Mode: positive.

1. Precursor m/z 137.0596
56.965 → 10; 67.055 → 8 = C5H7+ loss of C3H2O2; 79.054 → 12 = C6H7+ loss of C2H2O2; 81.070 → 39 = C6H9+ loss of C2O2;
91.054 → 22 = C7H7+ loss of CH2O2; 93.070 → 8 = C7H9+ loss of CO2; 95.049 → 5 = C6H7O+ loss of C2H2O; 95.086 → 7;
109.065 → 48 = C7H9O+ loss of CO; 117.039 → 8; 119.049 → 9 = C8H7O+ loss of H2O; 122.036 → 14 = C7H6O2+•;
128.951 → 5; 137.060 → 100 = precursor
The ion is C8H9O2+. (p = 1.00). Observed at 70 s.

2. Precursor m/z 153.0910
79.054 → 32 = C6H7+ loss of C3H6O2; 81.070 → 20 = C6H9+ loss of C3H4O2; 93.070 → 100 = C7H9+ loss of C2H4O2; 95.049 → 15 = C6H7O+ loss of C3H6O;
97.028 → 13 = C5H5O2+ loss of C4H8; 107.086 → 65 = C8H11+ loss of CH2O2; 109.101 → 15 = C8H13+ loss of CO2; 111.044 → 35 = C6H7O2+ loss of C3H6;
111.080 → 19 = C7H11O+ loss of C2H2O; 125.060 → 22 = C7H9O2+ loss of C2H4; 125.096 → 16 = C8H13O+ loss of CO; 135.080 → 37 = C9H11O+ loss of H2O;
135.117 → 15; 153.091 → 62 = precursor
The ion is C9H13O2+. (p = 1.00). Observed at 102 s.

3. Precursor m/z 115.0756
55.055 → 8 = C4H7+ loss of C2H4O2; 56.965 → 16; 67.055 → 2; 68.050 → 2;
69.070 → 100 = C5H9+ loss of CH2O2; 70.065 → 9; 70.074 → 3; 71.029 → 8;
73.065 → 32 = C4H9O+ loss of C2H2O; 79.054 → 3; 91.058 → 4; 96.081 → 2;
97.065 → 12 = C6H9O+ loss of H2O; 115.075 → 11 = precursor
C6H11O2+; most likely C6H10O2 as [M+H]+. No structure assigned. Likely class: Lactones. (p = 0.96). Observed at 102 s.
Structure candidates for C6H10O2 [M+H]+, most likely first: Caprolactone, O=C1CCCCCO1 (26%) | 5-Hexanolide, CC1CCCC(=O)O1 (5%) | Gamma-Caprolactone, CCC1CCC(=O)O1 (4%) | other (65%)

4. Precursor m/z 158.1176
55.055 → 6 = C4H7+; 69.070 → 16 = C5H9+ loss of C3H7NO2; 70.065 → 2 = C4H8N+ loss of C4H8O2; 83.049 → 1;
83.086 → 1; 84.081 → 1; 95.086 → 3 = C7H11+ loss of CH5NO2; 97.065 → 45 = C6H9O+ loss of C2H7NO;
97.101 → 11 = C7H13+ loss of CH3NO2; 98.068 → 1; 112.112 → 2 = C7H14N+ loss of CH2O2; 125.003 → 1;
140.107 → 5 = C8H14NO+ loss of H2O; 158.118 → 100 = precursor
The ion is C8H16NO2+. (p = 1.00). Observed at 103 s.

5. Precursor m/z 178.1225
56.965 → 2; 58.066 → 17 = C3H8N+; 59.073 → 2; 91.054 → 13 = C7H7+ loss of C4H9NO;
95.086 → 3 = C7H11+ loss of C4H5NO; 105.070 → 2 = C8H9+ loss of C3H7NO; 119.049 → 46 = C8H7O+ loss of C3H9N; 131.085 → 2;
133.065 → 2 = C9H9O+ loss of C2H7N; 147.044 → 8; 151.076 → 2; 160.075 → 2;
161.060 → 2; 178.123 → 100 = precursor
The ion is C11H16NO+. (p = 1.00). Observed at 80 s.
Structure candidates for C11H16NO [M]+, most likely first: (2-formylphenyl)methyl-trimethylazanium, C[N+](C)(C)Cc1ccccc1C=O (16%) | trimethyl(phenacyl)azanium, C[N+](C)(C)CC(=O)c1ccccc1 (9%) | (3-formylphenyl)methyl-trimethylazanium, C[N+](C)(C)Cc1cccc(C=O)c1 (6%) | other (69%)

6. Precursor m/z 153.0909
79.054 → 33 = C6H7+ loss of C3H6O2; 81.070 → 15 = C6H9+ loss of C3H4O2; 93.070 → 63 = C7H9+ loss of C2H4O2; 95.049 → 11 = C6H7O+ loss of C3H6O;
97.028 → 12 = C5H5O2+ loss of C4H8; 107.049 → 19 = C7H7O+ loss of C2H6O; 107.086 → 53 = C8H11+ loss of CH2O2; 109.065 → 16 = C7H9O+ loss of C2H4O;
111.044 → 29 = C6H7O2+ loss of C3H6; 111.080 → 17 = C7H11O+ loss of C2H2O; 115.039 → 13; 125.060 → 100 = C7H9O2+ loss of C2H4;
135.081 → 19 = C9H11O+ loss of H2O; 153.091 → 17 = precursor
The ion is C9H13O2+. (p = 0.99). Observed at 68 s.

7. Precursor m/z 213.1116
107.086 → 31 = C8H11+; 111.044 → 52 = C6H7O2+; 121.101 → 34; 125.060 → 77 = C7H9O2+ loss of C4H8O2;
131.086 → 51 = C10H11+ loss of CH6O4; 149.060 → 36 = C9H9O2+ loss of C2H8O2; 149.096 → 100 = C10H13O+ loss of CH2O2 + H2O; 151.039 → 82 = C8H7O3+ loss of C3H10O;
153.091 → 42 = C9H13O2+ loss of C2H4O2; 165.055 → 47 = C9H9O3+ loss of C2H8O; 167.070 → 36 = C9H11O3+ loss of C2H6O; 177.091 → 73 = C11H13O2+ loss of 2 H2O;
195.065 → 37; 195.102 → 35 = C11H15O3+ loss of H2O
The ion is C11H17O4+. (p = 1.00). Observed at 92 s.

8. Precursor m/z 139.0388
56.965 → 22; 65.039 → 12 = C5H5+ loss of C2H2O3; 79.054 → 4; 93.034 → 9 = C6H5O+ loss of CH2O2;
93.070 → 12; 95.049 → 4 = C6H7O+ loss of CO2; 95.086 → 5; 97.065 → 11;
111.044 → 100 = C6H7O2+ loss of CO; 116.012 → 4; 116.966 → 8; 120.044 → 5;
125.018 → 6; 139.039 → 15
C7H7O3+; most likely C7H6O3 as [M+H]+. No structure assigned. (p = 0.94). Observed at 81 s.
Structure candidates for C7H6O3 [M+H]+, most likely first: 3,4-Dihydroxybenzaldehyde, O=Cc1ccc(O)c(O)c1 (18%) | 3,5-Dihydroxybenzaldehyde, O=Cc1cc(O)cc(O)c1 (7%) | 2,3-Dihydroxybenzaldehyde, O=Cc1cccc(O)c1O (5%) | 2,5-Dihydroxybenzaldehyde, O=Cc1cc(O)ccc1O (3%) | other (67%)

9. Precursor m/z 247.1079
86.097 → 44; 87.100 → 23; 130.065 → 8 = C9H8N+; 144.081 → 10 = C10H10N+;
151.075 → 8 = C9H11O2+ loss of C4H4N2O; 156.081 → 100 = C11H10N+ loss of C2H5NO3; 170.060 → 12 = C11H8NO+ loss of C2H7NO2; 174.092 → 21 = C11H12NO+ loss of C2H3NO2;
184.076 → 9 = C12H10NO+ loss of CH5NO2; 188.071 → 15 = C11H10NO2+ loss of C2H5NO; 193.086 → 8 = C11H13O3+ loss of C2H2N2; 229.097 → 10 = C13H13N2O2+ loss of H2O;
230.081 → 28 = C13H12NO3+ loss of NH3; 247.109 → 21 = precursor
C13H15N2O3+; most likely C13H14N2O3 as [M+H]+. No structure assigned. (p = 0.95). Observed at 96 s.
Structure candidates for C13H14N2O3 [M+H]+, most likely first: O=C(O)C1Cc2c([nH]c3ccccc23)C(CO)N1 (21%) | other (79%)

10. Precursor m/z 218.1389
70.065 → 13 = C4H8N+; 72.081 → 11 = C4H10N+; 99.044 → 25 = C5H7O2+; 101.060 → 11 = C5H9O2+;
119.085 → 13 = C9H11+ loss of CH9NO4; 123.081 → 15 = C8H11O+ loss of C2H9NO3; 126.091 → 19 = C7H12NO+ loss of C3H8O3; 137.096 → 15 = C9H13O+ loss of CH7NO3;
140.107 → 39 = C8H14NO+ loss of C2H6O3; 155.107 → 14 = C9H15O2+ loss of CH5NO2; 158.118 → 29 = C8H16NO2+ loss of C2H4O2; 165.091 → 32 = C10H13O2+ loss of 2 H2O + NH3;
183.102 → 100 = C10H15O3+ loss of H2O + NH3; 200.128 → 32 = C10H18NO3+ loss of H2O
Tentative composition C10H20NO4+. (p = 0.83). Observed at 87 s.

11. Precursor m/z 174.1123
56.965 → 7; 69.070 → 10 = C5H9+; 81.070 → 6 = C6H9+ loss of C2H7NO3; 90.055 → 7 = C3H8NO2+ loss of C5H8O;
95.086 → 13 = C7H11+ loss of CH5NO3; 97.065 → 8 = C6H9O+ loss of C2H7NO2; 109.065 → 6 = C7H9O+ loss of CH7NO2; 111.080 → 7 = C7H11O+ loss of CH5NO2;
126.091 → 5 = C7H12NO+ loss of CH4O2; 131.054 → 9; 137.060 → 6; 138.091 → 7 = C8H12NO+ loss of 2 H2O;
139.075 → 8 = C8H11O2+ loss of H2O + NH3; 156.102 → 100 = C8H14NO2+ loss of H2O
The ion is C8H16NO3+. (p = 1.00). Observed at 90 s.

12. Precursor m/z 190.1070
81.034 → 8 = C5H5O+; 81.070 → 17 = C6H9+; 93.070 → 7 = C7H9+ loss of CH7NO4; 99.081 → 9 = C6H11O+ loss of C2H5NO3;
107.086 → 6; 109.065 → 18 = C7H9O+ loss of CH7NO3; 111.044 → 11 = C6H7O2+ loss of C2H9NO2; 125.096 → 7;
127.075 → 19 = C7H11O2+ loss of CH5NO2; 130.065 → 30; 137.060 → 100 = C8H9O2+ loss of 2 H2O + NH3; 155.070 → 36 = C8H11O3+ loss of H2O + NH3;
162.055 → 36; 173.081 → 92 = C8H13O4+ loss of NH3
The ion is C8H16NO4+. (p = 0.92). Observed at 84 s.

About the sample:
Source: Homo sapiens
Instrument: Q Exactive
Method: C18 positive ESI, Q Exactive
Extract: ethanol-water (9:1)
Material: feces
Clinical group: healthy
Study: Amerindians UrbanizationGradient
